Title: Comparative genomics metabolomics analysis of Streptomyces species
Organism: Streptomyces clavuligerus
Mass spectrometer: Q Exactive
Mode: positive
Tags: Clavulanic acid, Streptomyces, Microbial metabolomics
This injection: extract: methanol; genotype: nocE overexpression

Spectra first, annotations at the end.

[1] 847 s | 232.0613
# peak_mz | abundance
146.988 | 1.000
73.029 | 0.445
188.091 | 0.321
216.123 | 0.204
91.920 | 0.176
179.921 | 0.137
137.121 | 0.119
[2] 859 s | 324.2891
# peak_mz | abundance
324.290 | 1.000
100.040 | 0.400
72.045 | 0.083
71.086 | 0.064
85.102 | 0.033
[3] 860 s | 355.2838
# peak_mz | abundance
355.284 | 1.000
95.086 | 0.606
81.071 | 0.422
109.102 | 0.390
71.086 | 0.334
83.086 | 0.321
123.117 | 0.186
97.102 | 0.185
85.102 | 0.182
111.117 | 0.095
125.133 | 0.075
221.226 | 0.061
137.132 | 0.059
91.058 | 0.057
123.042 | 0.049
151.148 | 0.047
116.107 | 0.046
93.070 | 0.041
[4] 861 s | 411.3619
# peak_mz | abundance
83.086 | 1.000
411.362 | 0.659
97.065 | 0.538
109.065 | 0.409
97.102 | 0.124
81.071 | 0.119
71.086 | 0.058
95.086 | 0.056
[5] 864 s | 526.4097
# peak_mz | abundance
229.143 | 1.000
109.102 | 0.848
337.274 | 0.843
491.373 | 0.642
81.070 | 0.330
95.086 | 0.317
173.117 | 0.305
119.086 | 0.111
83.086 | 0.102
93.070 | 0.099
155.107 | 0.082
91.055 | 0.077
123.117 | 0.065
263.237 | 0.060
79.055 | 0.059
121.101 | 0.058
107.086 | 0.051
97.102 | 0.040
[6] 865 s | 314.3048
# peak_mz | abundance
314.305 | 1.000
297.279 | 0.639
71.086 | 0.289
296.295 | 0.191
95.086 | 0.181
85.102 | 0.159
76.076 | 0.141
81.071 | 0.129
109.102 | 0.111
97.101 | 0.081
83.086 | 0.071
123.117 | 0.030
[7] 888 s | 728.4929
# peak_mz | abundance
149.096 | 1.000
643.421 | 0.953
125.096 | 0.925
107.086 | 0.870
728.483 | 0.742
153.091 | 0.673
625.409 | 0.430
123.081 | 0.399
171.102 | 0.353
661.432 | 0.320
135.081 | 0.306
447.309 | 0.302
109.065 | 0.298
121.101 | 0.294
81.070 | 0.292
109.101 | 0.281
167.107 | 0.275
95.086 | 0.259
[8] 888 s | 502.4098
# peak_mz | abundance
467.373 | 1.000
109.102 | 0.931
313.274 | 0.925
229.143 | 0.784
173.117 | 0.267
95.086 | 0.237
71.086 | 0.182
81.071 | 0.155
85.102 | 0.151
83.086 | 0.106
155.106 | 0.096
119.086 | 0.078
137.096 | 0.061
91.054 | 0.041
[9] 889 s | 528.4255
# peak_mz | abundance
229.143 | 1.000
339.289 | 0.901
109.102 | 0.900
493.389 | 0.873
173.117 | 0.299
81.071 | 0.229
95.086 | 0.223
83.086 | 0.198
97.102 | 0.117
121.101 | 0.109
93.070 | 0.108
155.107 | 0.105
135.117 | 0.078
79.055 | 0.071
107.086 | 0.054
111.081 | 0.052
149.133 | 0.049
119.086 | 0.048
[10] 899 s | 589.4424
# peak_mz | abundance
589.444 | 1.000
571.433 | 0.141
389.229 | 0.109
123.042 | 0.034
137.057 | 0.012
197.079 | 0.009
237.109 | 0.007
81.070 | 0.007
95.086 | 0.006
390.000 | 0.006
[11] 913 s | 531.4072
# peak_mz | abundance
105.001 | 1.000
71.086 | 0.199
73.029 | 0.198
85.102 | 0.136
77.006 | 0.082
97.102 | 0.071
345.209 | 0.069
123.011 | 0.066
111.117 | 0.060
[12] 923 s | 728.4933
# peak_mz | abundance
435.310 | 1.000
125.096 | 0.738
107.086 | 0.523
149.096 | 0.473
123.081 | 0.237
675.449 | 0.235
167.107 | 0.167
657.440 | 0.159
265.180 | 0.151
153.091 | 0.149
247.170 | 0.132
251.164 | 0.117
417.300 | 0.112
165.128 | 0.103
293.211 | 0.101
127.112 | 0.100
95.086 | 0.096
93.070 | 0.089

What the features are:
1 (232.0613): Not annotated.
2 (324.2891): Ion formula C20H38NO2+; adduct and structure open. Confidence 0.99.
Possible structures (probability): 24% 4-(hexadecylamino)-4-oxobutanoic acid, CCCCCCCCCCCCCCCCNC(=O)CCC(=O)O as [M+H-H2O]+ | 5% 1-hexadecylpyrrole-2,5-diol, CCCCCCCCCCCCCCCCn1c(O)ccc1O as [M+H]+ | 71% something else
3 (355.2838): Likely formula C21H38O4 ([M+H]+, ion C21H39O4+). Confidence 0.84.
4 (411.3619): Ion formula C29H47O+; adduct and structure open. Class: Steroids and steroid derivatives.
5 (526.4097): Ion formula C30H56NO6+; adduct and structure open. Class: Glycerolipids.
6 (314.3048): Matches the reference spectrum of Heptadecanoyl Ethanolamide. Formula C19H39NO2, ion [M+H]+, structure CCCCCCCCCCCCCCCCC(=O)NCCO. Lipid shorthand: NAE 17:0. Chain isomers are possible. Belongs to Organonitrogen compounds.
7 (728.4929): Likely formula C39H66O11 ([M+NH4]+, ion C39H70NO11+).
Possible structures for C39H66O11 [M+NH4]+ (probability): 5% O-Demethylabierixin, CC(=CC(C)C(=O)O)CCC(O)CC1CC(O)C(C)C2(O1)OC(C)(C1CCC(C)(C3OC(C4OC(O)(CO)C(C)CC4C)CC3C)O1)CC2C | 4% C=CCOC(=O)C(C)C(OC)C(C)C1OC2(CCC(C)(C3CCC(CC)(C4OC(C5OC(O)(CO)C(C)CC5C)CC4C)O3)O2)CC(O)C1C | 3% CC1CC(C)C(O)(CO)OC1C1CC(C)C(C2(C)CCC(C3(C)CC(C)C4(OC(CC5CCC(C)C(C(C)C(=O)O)O5)CC(O)C4C)O3)O2)O1 (in silico) | 88% something else
8 (502.4098): Best ion formula, uncertain: C28H56NO6+.
9 (528.4255): Ion formula C30H58NO6+; adduct and structure open. Class: Glycerolipids. Confidence 1.00.
10 (589.4424): Unassigned.
11 (531.4072): C30H58O5S, [M+H]+: C(CCCCCCCC)CCCOC(=O)CCSCCC(=O)OCCCCCCC(O)CCCCC or an isomer (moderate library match). Chain, branch and double-bond positions are not determined. Belongs to Organic acids and derivatives > Carboxylic acids and derivatives.
12 (728.4933): Likely formula C39H66O11 ([M+NH4]+, ion C39H70NO11+).
Possible structures for C39H66O11 [M+NH4]+ (probability): 7% O-Demethylabierixin, CC(=CC(C)C(=O)O)CCC(O)CC1CC(O)C(C)C2(O1)OC(C)(C1CCC(C)(C3OC(C4OC(O)(CO)C(C)CC4C)CC3C)O1)CC2C | 4% CC1CC(C)C(O)(CO)OC1C1CC(C)C(C2(C)CCC(C3(C)CC(C)C4(OC(CC5CCC(C)C(C(C)C(=O)O)O5)CC(O)C4C)O3)O2)O1 (in silico) | 3% C=CCOC(=O)C(C)C(OC)C(C)C1OC2(CCC(C)(C3CCC(CC)(C4OC(C5OC(O)(CO)C(C)CC5C)CC4C)O3)O2)CC(O)C1C | 86% something else
